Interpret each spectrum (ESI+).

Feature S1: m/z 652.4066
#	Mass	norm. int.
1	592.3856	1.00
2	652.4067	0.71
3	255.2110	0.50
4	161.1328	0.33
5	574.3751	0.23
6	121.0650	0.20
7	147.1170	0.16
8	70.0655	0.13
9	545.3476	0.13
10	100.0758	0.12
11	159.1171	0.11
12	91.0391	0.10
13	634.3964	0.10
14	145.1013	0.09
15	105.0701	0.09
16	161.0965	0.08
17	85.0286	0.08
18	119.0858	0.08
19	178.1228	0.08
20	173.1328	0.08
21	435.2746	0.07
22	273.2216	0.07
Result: Ion C35H58NO10+, likely [M+H]+ of C35H57NO10; structure open. Eluted at 8.4 min.
Fragment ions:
m/z 70.0655 C4H8N+
m/z 85.0286 C4H5O2+
m/z 91.0391 C3H7O3+
m/z 100.0758 C5H10NO+
m/z 105.0701 C8H9+
m/z 119.0858 C9H11+
m/z 121.0650 C8H9O+
m/z 145.1013 C11H13+
m/z 147.1170 C11H15+
m/z 159.1171 C12H15+
m/z 161.0965 C11H13O+
m/z 161.1328 C12H17+
m/z 173.1328 C13H17+
m/z 178.1228 C11H16NO+
m/z 255.2110 C19H27+
m/z 273.2216 C19H29O+
m/z 435.2746 C25H39O6+
m/z 545.3476 C32H49O7+
m/z 574.3751 C33H52NO7+
m/z 592.3856 C33H54NO8+
m/z 634.3964 C35H56NO9+
m/z 652.4067 C35H58NO10+ (precursor)
Possible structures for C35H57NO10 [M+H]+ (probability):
CC(=O)OC1CC(CO)CNC12OC1CC3C4CCC5CC(OC6OC(CO)C(O)C(O)C6O)CCC5(C)C4CCC3(C)C1C2C (in silico) 0.11
none of these 0.89

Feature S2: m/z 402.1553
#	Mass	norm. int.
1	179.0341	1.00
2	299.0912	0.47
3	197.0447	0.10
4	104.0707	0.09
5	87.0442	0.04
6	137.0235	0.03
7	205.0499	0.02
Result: Ion formula probably C21H24NO7+. Eluted at 8.5 min.
Fragment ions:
m/z 104.0707 C4H10NO2+
m/z 179.0341 C9H7O4+
m/z 197.0447 C9H9O5+
m/z 299.0912 C17H15O5+

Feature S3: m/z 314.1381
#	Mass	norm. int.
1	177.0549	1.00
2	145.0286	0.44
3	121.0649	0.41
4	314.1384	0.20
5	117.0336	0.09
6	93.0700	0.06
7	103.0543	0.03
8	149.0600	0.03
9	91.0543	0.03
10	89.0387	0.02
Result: [M+H]+, C18H19NO4, COc1cc(C=CC(=O)NCCc2ccc(O)cc2)ccc1O, feruloyltyramine [level 2]. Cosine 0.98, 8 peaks. Eluted at 8.5 min.
Fragment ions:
m/z 91.0543 C7H7+ benzyl/tropylium
m/z 93.0700 C7H9+
m/z 103.0543 C8H7+
m/z 117.0336 C8H5O+
m/z 121.0649 C8H9O+
m/z 145.0286 C9H5O2+
m/z 149.0600 C9H9O2+
m/z 177.0549 C10H9O3+ feruloyl acylium
m/z 314.1384 C18H20NO4+ (precursor)

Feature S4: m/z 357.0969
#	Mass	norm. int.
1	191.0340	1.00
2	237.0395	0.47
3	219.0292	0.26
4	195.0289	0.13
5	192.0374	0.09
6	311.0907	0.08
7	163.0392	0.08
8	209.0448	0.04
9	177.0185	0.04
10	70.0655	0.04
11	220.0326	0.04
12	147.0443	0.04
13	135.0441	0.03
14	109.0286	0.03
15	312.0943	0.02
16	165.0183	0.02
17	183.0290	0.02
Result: Ion formula C19H17O7+; adduct and structure open. Eluted at 8.5 min.
Fragment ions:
m/z 163.0392 C9H7O3+
m/z 191.0340 C10H7O4+
m/z 195.0289 C9H7O5+
m/z 209.0448 C10H9O5+
m/z 219.0292 C11H7O5+
m/z 237.0395 C11H9O6+
m/z 311.0907 C18H15O5+

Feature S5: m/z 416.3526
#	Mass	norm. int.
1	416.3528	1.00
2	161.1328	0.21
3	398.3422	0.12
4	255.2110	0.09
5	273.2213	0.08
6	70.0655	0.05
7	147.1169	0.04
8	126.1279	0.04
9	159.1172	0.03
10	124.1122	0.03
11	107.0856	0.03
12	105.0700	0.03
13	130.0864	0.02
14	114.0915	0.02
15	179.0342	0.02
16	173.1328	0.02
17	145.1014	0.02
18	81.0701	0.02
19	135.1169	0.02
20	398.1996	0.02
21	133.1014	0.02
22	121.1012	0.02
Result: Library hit: Tomatidine; C27H45NO2; [M+H]+; CC1CCC2(NC1)OC1CC3C4CCC5CC(O)CCC5(C)C4CCC3(C)C1C2C. Regioisomers cannot be ruled out by MS2. Eluted at 8.5 min.
Fragment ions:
m/z 70.0655 C4H8N+
m/z 81.0701 C6H9+
m/z 105.0700 C8H9+
m/z 107.0856 C8H11+
m/z 114.0915 C6H12NO+
m/z 121.1012 C9H13+
m/z 124.1122 C8H14N+
m/z 126.1279 C8H16N+
m/z 133.1014 C10H13+
m/z 135.1169 C10H15+
m/z 145.1014 C11H13+
m/z 147.1169 C11H15+
m/z 159.1172 C12H15+
m/z 161.1328 C12H17+
m/z 173.1328 C13H17+
m/z 255.2110 C19H27+
m/z 273.2213 C19H29O+
m/z 398.3422 C27H44NO+
m/z 416.3528 C27H46NO2+ (precursor)

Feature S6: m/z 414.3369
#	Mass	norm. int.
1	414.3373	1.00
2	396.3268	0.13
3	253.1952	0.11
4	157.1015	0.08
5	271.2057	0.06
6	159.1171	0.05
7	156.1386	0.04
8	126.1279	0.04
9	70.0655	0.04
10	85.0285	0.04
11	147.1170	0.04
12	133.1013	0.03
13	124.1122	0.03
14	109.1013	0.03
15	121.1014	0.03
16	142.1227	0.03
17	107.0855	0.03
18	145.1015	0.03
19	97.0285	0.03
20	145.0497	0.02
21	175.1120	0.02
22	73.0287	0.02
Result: [M+H]+, C27H43NO2, CC1CCC2(NC1)OC1CC3C4CC=C5CC(O)CCC5(C)C4CCC3(C)C1C2C, Solasodine [level 2]. Eluted at 8.5 min.
Fragment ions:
m/z 70.0655 C4H8N+
m/z 107.0855 C8H11+
m/z 109.1013 C8H13+
m/z 121.1014 C9H13+
m/z 124.1122 C8H14N+
m/z 126.1279 C8H16N+
m/z 133.1013 C10H13+
m/z 145.1015 C11H13+
m/z 147.1170 C11H15+
m/z 157.1015 C12H13+
m/z 159.1171 C12H15+
m/z 175.1120 C12H15O+
m/z 253.1952 C19H25+
m/z 271.2057 C19H27O+
m/z 396.3268 C27H42NO+
m/z 414.3373 C27H44NO2+ (precursor)

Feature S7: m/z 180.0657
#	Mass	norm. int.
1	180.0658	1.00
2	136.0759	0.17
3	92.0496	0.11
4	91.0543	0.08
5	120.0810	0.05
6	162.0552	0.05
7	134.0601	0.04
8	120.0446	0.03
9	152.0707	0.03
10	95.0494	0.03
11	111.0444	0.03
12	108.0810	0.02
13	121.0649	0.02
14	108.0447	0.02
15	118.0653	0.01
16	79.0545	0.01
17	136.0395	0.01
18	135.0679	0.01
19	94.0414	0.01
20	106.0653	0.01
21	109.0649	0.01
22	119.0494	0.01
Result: Ion C9H10NO3+, likely [M+H]+ of C9H9NO3; structure open. Eluted at 8.5 min.
Fragment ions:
m/z 79.0545 C6H7+
m/z 91.0543 C7H7+
m/z 92.0496 C6H6N+
m/z 95.0494 C6H7O+
m/z 106.0653 C7H8N+
m/z 108.0447 C6H6NO+
m/z 108.0810 C7H10N+
m/z 109.0649 C7H9O+
m/z 111.0444 C6H7O2+
m/z 118.0653 C8H8N+
m/z 119.0494 C8H7O+
m/z 120.0446 C7H6NO+
m/z 121.0649 C8H9O+
m/z 134.0601 C8H8NO+
m/z 136.0395 C7H6NO2+
m/z 136.0759 C8H10NO+
m/z 152.0707 C8H10NO2+
m/z 162.0552 C9H8NO2+
m/z 180.0658 C9H10NO3+ (precursor)

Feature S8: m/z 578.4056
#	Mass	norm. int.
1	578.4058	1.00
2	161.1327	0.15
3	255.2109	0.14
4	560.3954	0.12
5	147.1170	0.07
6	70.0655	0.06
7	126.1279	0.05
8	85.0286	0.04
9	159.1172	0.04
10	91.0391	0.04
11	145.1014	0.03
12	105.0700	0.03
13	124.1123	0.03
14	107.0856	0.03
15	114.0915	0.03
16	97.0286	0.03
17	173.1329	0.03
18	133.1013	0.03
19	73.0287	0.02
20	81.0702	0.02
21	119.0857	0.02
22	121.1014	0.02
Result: Ion formula C33H56NO7+; adduct and structure open. Eluted at 8.5 min.
Fragment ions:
m/z 70.0655 C4H8N+
m/z 73.0287 C3H5O2+
m/z 81.0702 C6H9+
m/z 85.0286 C4H5O2+
m/z 91.0391 C3H7O3+
m/z 97.0286 C5H5O2+
m/z 105.0700 C8H9+
m/z 107.0856 C8H11+
m/z 114.0915 C6H12NO+
m/z 119.0857 C9H11+
m/z 121.1014 C9H13+
m/z 124.1123 C8H14N+
m/z 126.1279 C8H16N+
m/z 133.1013 C10H13+
m/z 145.1014 C11H13+
m/z 147.1170 C11H15+
m/z 159.1172 C12H15+
m/z 161.1327 C12H17+
m/z 173.1329 C13H17+
m/z 255.2109 C19H27+
m/z 560.3954 C33H54NO6+
m/z 578.4058 C33H56NO7+ (precursor)

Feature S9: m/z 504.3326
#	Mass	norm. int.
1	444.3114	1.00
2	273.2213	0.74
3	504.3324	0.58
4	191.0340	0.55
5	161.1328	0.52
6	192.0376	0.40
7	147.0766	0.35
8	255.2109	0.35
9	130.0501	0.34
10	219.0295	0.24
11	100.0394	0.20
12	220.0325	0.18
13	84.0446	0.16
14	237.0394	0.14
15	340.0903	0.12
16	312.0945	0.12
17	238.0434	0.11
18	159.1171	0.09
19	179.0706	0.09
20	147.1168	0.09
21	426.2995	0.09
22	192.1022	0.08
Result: Ion C29H46NO6+, likely [M+H]+ of C29H45NO6; structure open. Likely class: Steroids and steroid derivatives. Eluted at 8.6 min.
Fragment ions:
m/z 84.0446 C4H6NO+
m/z 100.0394 C4H6NO2+
m/z 130.0501 C5H8NO3+
m/z 147.1168 C11H15+
m/z 159.1171 C12H15+
m/z 161.1328 C12H17+
m/z 179.0706 C10H11O3+
m/z 191.0340 C10H7O4+
m/z 192.1022 C11H14NO2+
m/z 219.0295 C11H7O5+
m/z 237.0394 C11H9O6+
m/z 255.2109 C19H27+
m/z 273.2213 C19H29O+
m/z 426.2995 C27H40NO3+
m/z 444.3114 C27H42NO4+
m/z 504.3324 C29H46NO6+ (precursor)
Possible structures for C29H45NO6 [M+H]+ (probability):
CC(=O)OC1CC(C(=O)O)CNC12OC1CC3C4CCC5CC(O)CCC5(C)C4CCC3(C)C1C2C (in silico) 0.14
CC(=O)OC1CCC2(C)C(CCC3C2CCC2(C)C3CC3OC4(NCC(C(=O)O)CC4O)C(C)C32)C1 (in silico) 0.04
none of these 0.82

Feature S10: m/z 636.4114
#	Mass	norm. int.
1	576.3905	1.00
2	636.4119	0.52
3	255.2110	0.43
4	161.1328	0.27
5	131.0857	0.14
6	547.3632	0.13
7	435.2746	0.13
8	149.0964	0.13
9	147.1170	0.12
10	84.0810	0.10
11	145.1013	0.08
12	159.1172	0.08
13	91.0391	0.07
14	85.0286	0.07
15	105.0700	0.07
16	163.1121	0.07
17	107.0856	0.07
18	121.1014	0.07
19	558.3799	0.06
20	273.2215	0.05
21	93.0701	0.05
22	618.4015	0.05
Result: Ion formula C35H58NO9+; adduct and structure open. Eluted at 8.6 min.
Fragment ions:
m/z 84.0810 C5H10N+
m/z 85.0286 C4H5O2+
m/z 91.0391 C3H7O3+
m/z 93.0701 C7H9+
m/z 105.0700 C8H9+
m/z 107.0856 C8H11+
m/z 121.1014 C9H13+
m/z 131.0857 C10H11+
m/z 145.1013 C11H13+
m/z 147.1170 C11H15+
m/z 149.0964 C10H13O+
m/z 159.1172 C12H15+
m/z 161.1328 C12H17+
m/z 163.1121 C11H15O+
m/z 255.2110 C19H27+
m/z 273.2215 C19H29O+
m/z 435.2746 C25H39O6+
m/z 547.3632 C32H51O7+
m/z 558.3799 C33H52NO6+
m/z 576.3905 C33H54NO7+
m/z 618.4015 C35H56NO8+
m/z 636.4119 C35H58NO9+ (precursor)

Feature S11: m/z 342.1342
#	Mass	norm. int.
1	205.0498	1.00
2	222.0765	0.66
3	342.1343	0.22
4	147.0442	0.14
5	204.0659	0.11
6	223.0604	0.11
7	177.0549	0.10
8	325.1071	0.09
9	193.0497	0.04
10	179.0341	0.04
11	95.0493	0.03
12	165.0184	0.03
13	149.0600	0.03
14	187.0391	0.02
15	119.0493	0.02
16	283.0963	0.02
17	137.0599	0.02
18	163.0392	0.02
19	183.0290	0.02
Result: Ion formula C19H20NO5+; adduct and structure open. Eluted at 8.6 min.
Fragment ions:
m/z 147.0442 C9H7O2+
m/z 177.0549 C10H9O3+
m/z 204.0659 C11H10NO3+
m/z 205.0498 C11H9O4+
m/z 222.0765 C11H12NO4+
m/z 223.0604 C11H11O5+
m/z 325.1071 C19H17O5+
m/z 342.1343 C19H20NO5+ (precursor)

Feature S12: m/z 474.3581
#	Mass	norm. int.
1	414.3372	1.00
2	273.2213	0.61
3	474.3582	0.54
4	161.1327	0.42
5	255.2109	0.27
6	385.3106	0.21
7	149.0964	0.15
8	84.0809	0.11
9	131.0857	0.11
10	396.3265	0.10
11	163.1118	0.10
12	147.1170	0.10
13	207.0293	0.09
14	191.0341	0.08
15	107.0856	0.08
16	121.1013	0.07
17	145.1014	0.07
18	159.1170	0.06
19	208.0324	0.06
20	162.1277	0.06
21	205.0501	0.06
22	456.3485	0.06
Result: Ion formula C29H48NO4+; adduct and structure open. Eluted at 8.6 min.
Fragment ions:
m/z 84.0809 C5H10N+
m/z 107.0856 C8H11+
m/z 121.1013 C9H13+
m/z 131.0857 C10H11+
m/z 145.1014 C11H13+
m/z 147.1170 C11H15+
m/z 149.0964 C10H13O+
m/z 159.1170 C12H15+
m/z 161.1327 C12H17+
m/z 162.1277 C11H16N+
m/z 163.1118 C11H15O+
m/z 191.0341 C10H7O4+
m/z 205.0501 C11H9O4+
m/z 255.2109 C19H27+
m/z 273.2213 C19H29O+
m/z 385.3106 C26H41O2+
m/z 396.3265 C27H42NO+
m/z 414.3372 C27H44NO2+
m/z 456.3485 C29H46NO3+
m/z 474.3582 C29H48NO4+ (precursor)

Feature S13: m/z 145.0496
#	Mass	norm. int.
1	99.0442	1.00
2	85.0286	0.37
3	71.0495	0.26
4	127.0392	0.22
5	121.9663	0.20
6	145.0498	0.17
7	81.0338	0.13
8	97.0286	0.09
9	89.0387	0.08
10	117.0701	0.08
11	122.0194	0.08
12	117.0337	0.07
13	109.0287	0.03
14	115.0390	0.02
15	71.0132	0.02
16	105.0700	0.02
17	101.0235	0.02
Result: Ion formula C6H9O4+; adduct and structure open. May be an in-source fragment. Eluted at 8.6 min.
Fragment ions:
m/z 71.0495 C4H7O+
m/z 81.0338 C5H5O+
m/z 85.0286 C4H5O2+
m/z 97.0286 C5H5O2+
m/z 99.0442 C5H7O2+
m/z 127.0392 C6H7O3+
m/z 145.0498 C6H9O4+ (precursor)

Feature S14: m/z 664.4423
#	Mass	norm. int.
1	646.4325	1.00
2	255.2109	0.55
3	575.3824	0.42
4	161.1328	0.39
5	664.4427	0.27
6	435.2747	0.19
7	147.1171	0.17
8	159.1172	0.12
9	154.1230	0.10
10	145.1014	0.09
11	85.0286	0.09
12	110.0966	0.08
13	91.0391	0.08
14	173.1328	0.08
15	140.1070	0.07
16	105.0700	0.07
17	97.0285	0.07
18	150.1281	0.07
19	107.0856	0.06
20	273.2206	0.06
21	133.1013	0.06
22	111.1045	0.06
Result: Ion formula probably C37H62NO9+. Eluted at 8.6 min.
Fragment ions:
m/z 85.0286 C4H5O2+
m/z 91.0391 C3H7O3+
m/z 97.0285 C5H5O2+
m/z 105.0700 C8H9+
m/z 107.0856 C8H11+
m/z 110.0966 C7H12N+
m/z 133.1013 C10H13+
m/z 140.1070 C8H14NO+
m/z 145.1014 C11H13+
m/z 147.1171 C11H15+
m/z 150.1281 C10H16N+
m/z 154.1230 C9H16NO+
m/z 159.1172 C12H15+
m/z 161.1328 C12H17+
m/z 173.1328 C13H17+
m/z 255.2109 C19H27+
m/z 435.2747 C25H39O6+
m/z 575.3824 C33H53NO7+•
m/z 646.4325 C37H60NO8+
m/z 664.4427 C37H62NO9+ (precursor)

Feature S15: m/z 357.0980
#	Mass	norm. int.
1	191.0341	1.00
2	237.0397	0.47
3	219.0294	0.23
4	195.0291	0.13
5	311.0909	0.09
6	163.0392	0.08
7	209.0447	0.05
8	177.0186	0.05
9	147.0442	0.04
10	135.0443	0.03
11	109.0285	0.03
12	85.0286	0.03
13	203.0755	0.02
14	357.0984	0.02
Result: Ion formula C19H17O7+; adduct and structure open. Eluted at 8.6 min.
Fragment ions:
m/z 147.0442 C9H7O2+
m/z 163.0392 C9H7O3+
m/z 177.0186 C9H5O4+
m/z 191.0341 C10H7O4+
m/z 195.0291 C9H7O5+
m/z 209.0447 C10H9O5+
m/z 219.0294 C11H7O5+
m/z 237.0397 C11H9O6+
m/z 311.0909 C18H15O5+
m/z 357.0984 C19H17O7+ (precursor)

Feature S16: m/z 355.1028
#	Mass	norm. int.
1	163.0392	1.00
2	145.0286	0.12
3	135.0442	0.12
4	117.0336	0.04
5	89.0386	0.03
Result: Putatively Chlorogenic Acid (C16H18O9, [M+H]+): c1cc(O)c(O)cc1C=CC(=O)OC1CC(O)(C(=O)O)CC(O)C1O The spectrum does not separate it from Cryptochlorogenic acid (O=C(C=Cc1ccc(O)c(O)c1)OC1C(O)CC(O)(C(=O)O)CC1O). Eluted at 8.7 min.
Fragment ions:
m/z 89.0386 C7H5+
m/z 117.0336 C8H5O+
m/z 135.0442 C8H7O2+
m/z 145.0286 C9H5O2+
m/z 163.0392 C9H7O3+

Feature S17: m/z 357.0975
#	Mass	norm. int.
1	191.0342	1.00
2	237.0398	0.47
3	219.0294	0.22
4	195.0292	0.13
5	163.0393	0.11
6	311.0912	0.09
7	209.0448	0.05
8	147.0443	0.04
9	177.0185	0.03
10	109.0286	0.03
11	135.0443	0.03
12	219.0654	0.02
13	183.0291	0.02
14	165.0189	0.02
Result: Ion formula C19H17O7+; adduct and structure open. Eluted at 8.8 min.
Fragment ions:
m/z 163.0393 C9H7O3+
m/z 191.0342 C10H7O4+
m/z 195.0292 C9H7O5+
m/z 209.0448 C10H9O5+
m/z 219.0294 C11H7O5+
m/z 237.0398 C11H9O6+
m/z 311.0912 C18H15O5+

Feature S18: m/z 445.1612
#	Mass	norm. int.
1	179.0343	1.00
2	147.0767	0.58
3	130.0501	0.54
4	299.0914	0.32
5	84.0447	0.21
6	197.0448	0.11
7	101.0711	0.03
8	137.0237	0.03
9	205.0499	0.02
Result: Ion C22H25N2O8+, likely [M+H]+ of C22H24N2O8; structure open. Likely class: Flavonoids. Eluted at 8.8 min.
Fragment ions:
m/z 84.0447 C4H6NO+
m/z 130.0501 C5H8NO3+
m/z 147.0767 C5H11N2O3+
m/z 179.0343 C9H7O4+
m/z 197.0448 C9H9O5+
m/z 299.0914 C17H15O5+

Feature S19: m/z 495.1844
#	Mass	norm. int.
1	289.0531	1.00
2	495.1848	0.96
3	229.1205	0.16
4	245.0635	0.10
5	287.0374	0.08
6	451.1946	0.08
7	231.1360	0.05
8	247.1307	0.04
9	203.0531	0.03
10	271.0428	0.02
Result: Ion C22H32NaO11+, likely [M+Na]+ of C22H32O11; structure open. Eluted at 8.8 min.
Fragment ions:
m/z 229.1205 C13H18NaO2+
m/z 231.1360 C13H20NaO2+
m/z 245.0635 C8H14NaO7+
m/z 247.1307 C13H20NaO3+
m/z 287.0374 C9H12NaO9+
m/z 289.0531 C9H14NaO9+
m/z 451.1946 C21H32NaO9+
m/z 495.1848 C22H32NaO11+ (precursor)

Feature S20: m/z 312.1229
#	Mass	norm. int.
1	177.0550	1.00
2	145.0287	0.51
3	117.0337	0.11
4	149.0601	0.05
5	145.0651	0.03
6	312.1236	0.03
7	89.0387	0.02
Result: Ion formula C18H18NO4+; adduct and structure open. Eluted at 8.9 min.
Fragment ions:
m/z 117.0337 C8H5O+
m/z 145.0287 C9H5O2+
m/z 149.0601 C9H9O2+
m/z 177.0550 C10H9O3+
m/z 312.1236 C18H18NO4+ (precursor)

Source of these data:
Sample origin: Solanum lycopersicum
Mass spectrometer: Q Exactive
Sample metadata: method: Scherzo column, positive ESI, Q Exactive; extract: methanol-water (1:1); material: Core
Study: Tomato Endophyte Positive Mode
